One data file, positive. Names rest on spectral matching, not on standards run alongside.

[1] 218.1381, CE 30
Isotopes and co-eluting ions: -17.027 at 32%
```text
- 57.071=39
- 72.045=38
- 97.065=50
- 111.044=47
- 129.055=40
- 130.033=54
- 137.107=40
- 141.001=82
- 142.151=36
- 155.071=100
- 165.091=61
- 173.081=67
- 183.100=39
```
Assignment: Ion formula C10H20NO4+; adduct and structure open. Observed at 5.3 min.
Peaks: 57.071 C4H9+; 97.065 C6H9O+; 111.044 C6H7O2+; 129.055 C6H9O3+ (C4H11NO lost); 155.071 C8H11O3+ (C2H9NO lost); 165.091 C10H13O2+ (2 H2O + NH3 lost); 173.081 C8H13O4+ (C2H7N lost)

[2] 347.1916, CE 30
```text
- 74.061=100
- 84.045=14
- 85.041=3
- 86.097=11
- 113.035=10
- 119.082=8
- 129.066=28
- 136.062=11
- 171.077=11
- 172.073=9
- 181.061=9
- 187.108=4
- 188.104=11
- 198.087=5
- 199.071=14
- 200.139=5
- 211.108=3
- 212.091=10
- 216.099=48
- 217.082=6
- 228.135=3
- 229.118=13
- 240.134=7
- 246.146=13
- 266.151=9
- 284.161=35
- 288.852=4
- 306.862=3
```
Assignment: C14H27N4O6+; most likely C14H26N4O6 as [M+H]+. No structure assigned. Observed at 5.3 min.
Peaks: 74.061 C3H8NO+; 84.045 C4H6NO+; 86.097 C5H12N+; 113.035 C4H5N2O2+; 119.082 C4H11N2O2+; 129.066 C5H9N2O2+; 171.077 C7H11N2O3+; 172.073 C6H10N3O3+; 181.061 C8H9N2O3+; 188.104 C7H14N3O3+; 199.071 C8H11N2O4+; 216.099 C8H14N3O4+; 217.082 C8H13N2O5+; 240.134 C11H18N3O3+; 246.146 C10H20N3O4+; 266.151 C13H20N3O3+ (CH7NO3 lost); 284.161 C13H22N3O4+ (CH5NO2 lost)

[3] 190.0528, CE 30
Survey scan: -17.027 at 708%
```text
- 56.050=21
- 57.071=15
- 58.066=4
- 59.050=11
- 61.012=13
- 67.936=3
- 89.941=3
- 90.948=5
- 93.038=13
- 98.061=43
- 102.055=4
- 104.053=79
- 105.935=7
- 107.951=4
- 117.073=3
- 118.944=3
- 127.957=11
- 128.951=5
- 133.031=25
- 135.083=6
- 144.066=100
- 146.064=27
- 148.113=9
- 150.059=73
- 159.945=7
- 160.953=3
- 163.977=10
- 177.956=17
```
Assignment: Ion formula C7H12NO3S+; adduct and structure open. Observed at 5.4 min.
Peaks: 56.050 C3H6N+; 57.071 C4H9+; 58.066 C3H8N+; 59.050 C3H7O+; 61.012 C2H5S+; 93.038 C3H9OS+ (C4H3NO2 lost); 98.061 C5H8NO+ (C2H4O2S lost); 104.053 C4H10NS+ (C3H2O3 lost); 133.031 C5H9O2S+ (C2H3NO lost); 144.066 C6H10NO3+ (CH2S lost); 146.064 C6H12NOS+ (CO2 lost)

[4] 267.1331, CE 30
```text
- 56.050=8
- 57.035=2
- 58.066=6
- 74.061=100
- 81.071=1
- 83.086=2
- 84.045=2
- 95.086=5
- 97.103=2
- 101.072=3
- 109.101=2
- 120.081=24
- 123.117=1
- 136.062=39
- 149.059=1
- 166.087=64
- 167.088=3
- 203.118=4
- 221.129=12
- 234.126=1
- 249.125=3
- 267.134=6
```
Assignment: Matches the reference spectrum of H-Thr-Phe-OH. Formula C13H18N2O4, ion [M+H]+, structure CC(O)C(N)C(=O)NC(Cc1ccccc1)C(=O)O. Stereochemistry is not determined. Belongs to Carboxylic acids and derivatives. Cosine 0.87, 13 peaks. Observed at 5.4 min.
Peaks: 56.050 C3H6N+; 57.035 C3H5O+; 58.066 C3H8N+; 74.061 C3H8NO+; 84.045 C4H6NO+; 101.072 C4H9N2O+; 120.081 C8H10N+ phenylalanine immonium; 149.059 C9H9O2+ (*C(Cc1ccccc1)C(=O)O); 166.087 C9H12NO2+ (*NC(Cc1ccccc1)C(=O)O); 221.129 C12H17N2O2+ (CH2O2 lost); 249.125 C13H17N2O3+ (H2O lost); 267.134 precursor

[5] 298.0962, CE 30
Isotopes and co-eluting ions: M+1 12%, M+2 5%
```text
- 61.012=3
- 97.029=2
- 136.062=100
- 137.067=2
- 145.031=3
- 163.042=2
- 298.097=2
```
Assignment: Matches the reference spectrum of 5'-methylthioadenosine. Formula C11H15N5O3S, ion [M+H]+, structure CSCC1OC(n2cnc3c(N)ncnc32)C(O)C1O. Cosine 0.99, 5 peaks. Observed at 5.4 min.
Peaks: 61.012 C2H5S+; 97.029 C5H5O2+; 136.062 C5H6N5+ protonated adenine; 298.097 precursor

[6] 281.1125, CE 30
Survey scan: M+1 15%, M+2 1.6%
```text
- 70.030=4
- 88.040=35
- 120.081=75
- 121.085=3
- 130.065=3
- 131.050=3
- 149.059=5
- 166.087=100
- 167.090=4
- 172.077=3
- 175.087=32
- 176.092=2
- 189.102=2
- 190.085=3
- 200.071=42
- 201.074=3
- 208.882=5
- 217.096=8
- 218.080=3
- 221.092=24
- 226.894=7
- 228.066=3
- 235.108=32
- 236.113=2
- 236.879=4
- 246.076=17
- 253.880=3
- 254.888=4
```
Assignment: Neutral formula C13H16N2O5 ([M+H]+); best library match Asp-Phe, SMILES NC(CC(=O)O)C(O)=NC(Cc1ccccc1)C(=O)O. (Organic acids and derivatives > Carboxylic acids and derivatives). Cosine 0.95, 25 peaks. Observed at 5.4 min.
Peaks: 70.030 C3H4NO+; 88.040 C3H6NO2+; 120.081 C8H10N+ phenylalanine immonium; 130.065 C9H8N+; 131.050 C9H7O+; 149.059 C9H9O2+ (*C(Cc1ccccc1)C(=O)O); 166.087 C9H12NO2+; 172.077 C11H10NO+; 175.087 C10H11N2O+; 189.102 C11H13N2O+ (C2H4O4 lost); 200.071 C12H10NO2+ (CH7NO3 lost); 221.092 C11H13N2O3+ (*C(N)C(O)=NC(Cc1ccccc1)C(=O)O); 228.066 C13H10NO3+ (2 H2O + NH3 lost); 235.108 C12H15N2O3+ (CH2O2 lost); 246.076 C13H12NO4+ (H2O + NH3 lost)

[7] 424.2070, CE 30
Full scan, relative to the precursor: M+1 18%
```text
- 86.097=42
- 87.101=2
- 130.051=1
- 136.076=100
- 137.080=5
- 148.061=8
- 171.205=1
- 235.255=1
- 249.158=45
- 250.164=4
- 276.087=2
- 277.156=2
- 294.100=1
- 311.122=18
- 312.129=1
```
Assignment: C20H30N3O7+; most likely C20H29N3O7 as [M+H]+. No structure assigned. Observed at 5.5 min.
Structure candidates for C20H29N3O7 [M+H]+, most likely first: 49% Tyr-Leu-Glu, CC(C)CC(NC(=O)C(N)Cc1ccc(O)cc1)C(=O)NC(CCC(=O)O)C(=O)O; 5% Tyr-Ile-Glu, CCC(C)C(NC(=O)C(N)Cc1ccc(O)cc1)C(=O)NC(CCC(=O)O)C(=O)O; 46% something else
Peaks: 86.097 C5H12N+; 136.076 C8H10NO+; 148.061 C5H10NO4+

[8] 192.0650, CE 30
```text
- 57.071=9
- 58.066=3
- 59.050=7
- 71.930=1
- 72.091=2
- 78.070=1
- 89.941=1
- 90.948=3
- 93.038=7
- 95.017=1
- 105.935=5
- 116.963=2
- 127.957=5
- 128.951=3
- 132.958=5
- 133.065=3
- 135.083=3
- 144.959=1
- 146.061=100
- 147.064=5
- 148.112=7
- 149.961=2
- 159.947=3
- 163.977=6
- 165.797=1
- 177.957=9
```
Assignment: C10H10NO3+; most likely C10H9NO3 as [M+H]+. No structure assigned. Likely class: Indoles and derivatives. Observed at 5.5 min.
Structure candidates for C10H9NO3 [M+H]+, most likely first: 17% 5-hydroxyindole-3-acetic acid, O=C(O)Cc1c[nH]c2ccc(O)cc12; 83% something else
Peaks: 146.061 C9H8NO+ (CH2O2 lost)

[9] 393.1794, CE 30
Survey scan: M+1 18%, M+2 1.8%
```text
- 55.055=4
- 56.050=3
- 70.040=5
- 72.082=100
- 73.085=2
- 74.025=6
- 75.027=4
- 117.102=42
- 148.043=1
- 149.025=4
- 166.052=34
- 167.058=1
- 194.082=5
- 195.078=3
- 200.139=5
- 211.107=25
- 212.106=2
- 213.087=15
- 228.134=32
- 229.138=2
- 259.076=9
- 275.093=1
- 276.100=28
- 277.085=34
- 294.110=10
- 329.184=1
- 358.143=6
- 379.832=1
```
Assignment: C15H29N4O6S+; most likely C15H28N4O6S as [M+H]+. No structure assigned. Observed at 5.6 min.
Structure candidates for C15H28N4O6S [M+H]+, most likely first: 22% CC(C)C(N)C(=O)NC(CCC(N)=O)C(=O)NC(CCS(C)=O)C(=O)O (in silico); 78% something else
Peaks: 72.082 C4H10N+; 74.025 C2H4NO2+; 117.102 C5H13N2O+; 194.082 C10H12NO3+; 213.087 C9H13N2O4+; 228.134 C10H18N3O3+; 259.076 C10H15N2O4S+; 277.085 C10H17N2O5S+; 358.143 C15H24N3O5S+ (H2O + NH3 lost)

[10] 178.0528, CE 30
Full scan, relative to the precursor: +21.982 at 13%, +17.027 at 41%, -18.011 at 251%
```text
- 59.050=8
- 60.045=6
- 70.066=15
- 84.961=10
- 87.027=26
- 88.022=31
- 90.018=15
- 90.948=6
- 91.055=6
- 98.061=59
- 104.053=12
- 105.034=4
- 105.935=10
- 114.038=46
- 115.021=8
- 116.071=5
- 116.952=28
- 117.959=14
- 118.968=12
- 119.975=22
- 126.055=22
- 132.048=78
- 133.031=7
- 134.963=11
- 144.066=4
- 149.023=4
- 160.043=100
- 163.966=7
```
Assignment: C6H12NO3S+; most likely C6H11NO3S as [M+H]+. No structure assigned. Likely class: Carboxylic acids and derivatives. Observed at 5.6 min.
Peaks: 59.050 C3H7O+; 60.045 C2H6NO+; 70.066 C4H8N+; 87.027 C4H7S+ (C2H5NO3 lost); 88.022 C3H6NS+ (C3H6O3 lost); 90.018 C2H4NO3+ (C4H8S lost); 98.061 C5H8NO+ (CH4O2S lost); 104.053 C4H10NS+ (C2H2O3 lost); 114.038 C5H8NS+ (CH2O2 + H2O lost); 115.021 C5H7OS+ (CH5NO2 lost); 116.071 C5H10NO2+ (CH2OS lost); 119.975 C2H2NO3S+ (C4H10 lost); 126.055 C6H8NO2+ (H4OS lost); 132.048 C5H10NOS+ (CH2O2 lost); 160.043 C6H10NO2S+ (H2O lost)

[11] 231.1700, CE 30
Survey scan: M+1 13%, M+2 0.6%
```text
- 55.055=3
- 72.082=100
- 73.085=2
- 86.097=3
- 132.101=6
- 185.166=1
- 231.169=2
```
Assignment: C11H23N2O3+; most likely C11H22N2O3 as [M+H]+. No structure assigned. Observed at 5.7 min.
Structure candidates for C11H22N2O3 [M+H]+, most likely first: 8% Valylleucine, CC(C)CC(NC(=O)C(N)C(C)C)C(=O)O; 5% ValylIsoleucine, CCC(C)C(NC(=O)C(N)C(C)C)C(=O)O; 87% something else
Peaks: 72.082 C4H10N+; 132.101 C6H14NO2+ (C5H9NO lost); 231.169 precursor

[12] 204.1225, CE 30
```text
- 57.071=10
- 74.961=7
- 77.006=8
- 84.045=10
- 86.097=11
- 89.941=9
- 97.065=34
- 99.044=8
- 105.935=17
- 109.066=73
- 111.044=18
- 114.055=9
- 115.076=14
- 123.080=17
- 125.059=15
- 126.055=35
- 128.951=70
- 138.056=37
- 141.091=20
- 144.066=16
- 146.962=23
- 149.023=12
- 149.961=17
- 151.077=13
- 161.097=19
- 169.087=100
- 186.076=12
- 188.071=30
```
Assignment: Ion formula C9H18NO4+; adduct and structure open. Observed at 5.8 min.
Peaks: 57.071 C4H9+; 97.065 C6H9O+; 99.044 C5H7O2+; 109.066 C7H9O+ (C2H9NO3 lost); 111.044 C6H7O2+ (C3H11NO2 lost); 115.076 C6H11O2+ (C3H7NO2 lost); 123.080 C8H11O+ (CH7NO3 lost); 125.059 C7H9O2+ (C2H9NO2 lost); 141.091 C8H13O2+ (CH5NO2 lost); 151.077 C9H11O2+ (2 H2O + NH3 lost); 169.087 C9H13O3+ (H2O + NH3 lost)

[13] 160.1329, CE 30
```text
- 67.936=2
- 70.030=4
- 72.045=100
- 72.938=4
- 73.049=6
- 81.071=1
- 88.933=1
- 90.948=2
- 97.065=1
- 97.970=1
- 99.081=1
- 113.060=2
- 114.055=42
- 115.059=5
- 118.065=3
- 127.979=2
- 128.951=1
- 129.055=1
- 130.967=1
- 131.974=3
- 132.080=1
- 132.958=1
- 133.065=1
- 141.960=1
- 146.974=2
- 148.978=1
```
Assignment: Ion formula C8H18NO2+; adduct and structure open. Observed at 5.9 min.
Peaks: 70.030 C3H4NO+ (C5H14O lost); 72.045 C3H6NO+ (C5H12O lost)

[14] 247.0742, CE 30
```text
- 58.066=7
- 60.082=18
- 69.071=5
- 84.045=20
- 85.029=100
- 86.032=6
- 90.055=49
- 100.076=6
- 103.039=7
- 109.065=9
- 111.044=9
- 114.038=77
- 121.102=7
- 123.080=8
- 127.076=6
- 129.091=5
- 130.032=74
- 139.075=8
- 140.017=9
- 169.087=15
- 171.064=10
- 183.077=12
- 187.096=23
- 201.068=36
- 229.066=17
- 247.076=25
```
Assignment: Ion formula C9H15N2O4S+; adduct and structure open. Likely class: Carboxylic acids and derivatives. Observed at 5.9 min.
Peaks: 58.066 C3H8N+; 60.082 C3H10N+; 69.071 C5H9+; 84.045 C4H6NO+; 85.029 C4H5O2+; 90.055 C3H8NO2+; 100.076 C5H10NO+; 103.039 C4H7O3+; 109.065 C7H9O+; 111.044 C6H7O2+; 114.038 C5H8NS+; 121.102 C9H13+; 123.080 C8H11O+; 127.076 C7H11O2+; 129.091 C7H13O2+; 130.032 C5H8NOS+; 139.075 C8H11O2+; 140.017 C6H6NOS+; 169.087 C9H13O3+ (H2N2OS lost); 183.077 C8H11N2O3+ (CH4OS lost); 229.066 C9H13N2O3S+ (H2O lost); 247.076 precursor

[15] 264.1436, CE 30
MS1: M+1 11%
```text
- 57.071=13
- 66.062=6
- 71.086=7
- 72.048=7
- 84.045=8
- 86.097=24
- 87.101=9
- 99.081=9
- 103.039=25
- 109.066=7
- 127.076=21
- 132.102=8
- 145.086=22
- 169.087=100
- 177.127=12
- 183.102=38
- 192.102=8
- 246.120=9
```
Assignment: Best ion formula, uncertain: C11H22NO6+. Observed at 5.9 min.
Peaks: 57.071 C4H9+; 71.086 C5H11+; 99.081 C6H11O+; 103.039 C4H7O3+; 109.066 C7H9O+; 127.076 C7H11O2+; 145.086 C7H13O3+; 169.087 C9H13O3+ (C2H9NO3 lost); 183.102 C10H15O3+ (CH7NO3 lost); 192.102 C11H14NO2+ (H8O4 lost)

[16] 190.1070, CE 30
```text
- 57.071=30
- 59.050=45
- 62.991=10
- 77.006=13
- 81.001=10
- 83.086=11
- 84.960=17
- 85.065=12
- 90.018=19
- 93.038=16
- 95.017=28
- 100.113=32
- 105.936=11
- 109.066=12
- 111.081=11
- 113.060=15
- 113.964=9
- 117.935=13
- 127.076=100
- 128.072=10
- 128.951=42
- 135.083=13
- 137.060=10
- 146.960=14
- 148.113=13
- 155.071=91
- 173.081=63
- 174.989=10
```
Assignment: Ion formula C8H16NO4+; adduct and structure open. Observed at 5.9 min.
Peaks: 57.071 C4H9+; 59.050 C3H7O+; 83.086 C6H11+; 85.065 C5H9O+; 109.066 C7H9O+ (CH7NO3 lost); 111.081 C7H11O+ (CH5NO3 lost); 113.060 C6H9O2+ (C2H7NO2 lost); 127.076 C7H11O2+ (CH5NO2 lost); 137.060 C8H9O2+ (2 H2O + NH3 lost); 155.071 C8H11O3+ (H2O + NH3 lost); 173.081 C8H13O4+ (NH3 lost)

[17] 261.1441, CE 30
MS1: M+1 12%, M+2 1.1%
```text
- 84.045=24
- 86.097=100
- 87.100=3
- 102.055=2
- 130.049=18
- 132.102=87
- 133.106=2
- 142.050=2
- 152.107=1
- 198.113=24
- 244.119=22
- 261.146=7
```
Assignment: Level 2: gamma-Glutamylleucine | C11H20N2O5 | [M+H]+ | CC(C)CC(NC(=O)CCC(N)C(=O)O)C(=O)O Isomers are not excluded. Compound class: Carboxylic acids and derivatives. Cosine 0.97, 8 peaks. Observed at 6.0 min.
Peaks: 84.045 C4H6NO+; 86.097 C5H12N+; 102.055 C4H8NO2+; 130.049 C5H8NO3+; 132.102 C6H14NO2+; 142.050 C6H8NO3+; 152.107 C9H14NO+; 198.113 C10H16NO3+ (CH5NO2 lost); 244.119 C11H18NO5+ (NH3 lost); 261.146 precursor

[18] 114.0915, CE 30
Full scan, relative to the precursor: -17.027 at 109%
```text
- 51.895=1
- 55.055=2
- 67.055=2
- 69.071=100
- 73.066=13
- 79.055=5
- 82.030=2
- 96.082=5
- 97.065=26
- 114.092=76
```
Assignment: Ion formula C6H12NO+; adduct and structure open. Observed at 6.0 min.
Peaks: 69.071 C5H9+ (CH3NO lost); 73.066 C4H9O+ (C2H3N lost); 79.055 C6H7+ (H2O + NH3 lost); 96.082 C6H10N+ (H2O lost); 97.065 C6H9O+ (NH3 lost); 114.092 precursor

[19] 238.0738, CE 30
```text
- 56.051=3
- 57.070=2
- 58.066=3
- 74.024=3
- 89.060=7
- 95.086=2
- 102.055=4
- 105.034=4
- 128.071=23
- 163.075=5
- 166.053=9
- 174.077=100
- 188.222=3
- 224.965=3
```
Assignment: C8H16NO5S+; most likely C8H15NO5S as [M+H]+. No structure assigned. Observed at 6.0 min.
Structure candidates for C8H15NO5S [M+H]+, most likely first: 20% CC(O)C(=O)NC(CCS(C)=O)C(=O)O (in silico); 80% something else
Peaks: 89.060 C4H9O2+; 105.034 C7H5O+; 128.071 C6H10NO2+; 174.077 C7H12NO4+ (CH4OS lost)

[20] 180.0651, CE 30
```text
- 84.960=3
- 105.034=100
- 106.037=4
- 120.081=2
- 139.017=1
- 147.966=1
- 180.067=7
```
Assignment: Ion formula C9H10NO3+; adduct and structure open. Likely class: Benzene and substituted derivatives. Observed at 6.0 min.
Peaks: 105.034 C7H5O+ (C2H5NO2 lost); 180.067 precursor

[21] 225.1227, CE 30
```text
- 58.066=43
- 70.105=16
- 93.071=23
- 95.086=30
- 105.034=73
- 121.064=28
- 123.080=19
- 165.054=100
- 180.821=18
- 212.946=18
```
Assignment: Ion formula C11H17N2O3+; adduct and structure open. Observed at 6.0 min.
Peaks: 58.066 C3H8N+; 93.071 C7H9+; 95.086 C7H11+; 105.034 C7H5O+; 121.064 C8H9O+; 123.080 C8H11O+; 165.054 C9H9O3+ (C2H8N2 lost)

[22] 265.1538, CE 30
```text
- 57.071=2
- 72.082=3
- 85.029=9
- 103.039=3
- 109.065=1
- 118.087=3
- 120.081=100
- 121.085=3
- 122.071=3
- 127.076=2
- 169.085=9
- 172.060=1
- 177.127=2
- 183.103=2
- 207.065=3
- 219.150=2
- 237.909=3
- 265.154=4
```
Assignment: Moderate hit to Phenylalanylvaline, C(N)(Cc1ccccc1)C(=O)NC(C(=O)O)C(C)C; C14H20N2O3 as [M+H]+. The formula is firmer than the structure. Class: Organic acids and derivatives > Carboxylic acids and derivatives. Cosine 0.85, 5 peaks. Observed at 6.0 min.
Peaks: 72.082 C4H10N+; 118.087 C5H12NO2+; 120.081 C8H10N+; 219.150 C13H19N2O+ (CH2O2 lost); 265.154 precursor

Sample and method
Sample origin: Homo sapiens
MS platform: Agilent 6545 QTOF
Preparation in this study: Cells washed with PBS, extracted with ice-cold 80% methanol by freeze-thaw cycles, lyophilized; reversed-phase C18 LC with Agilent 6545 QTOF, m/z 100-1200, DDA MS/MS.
Material: breast cancer cells
Strain: MDA-MB-231
Extract: 80% methanol
Genotype: KDM2B knockdown (shKDM2B)
Sample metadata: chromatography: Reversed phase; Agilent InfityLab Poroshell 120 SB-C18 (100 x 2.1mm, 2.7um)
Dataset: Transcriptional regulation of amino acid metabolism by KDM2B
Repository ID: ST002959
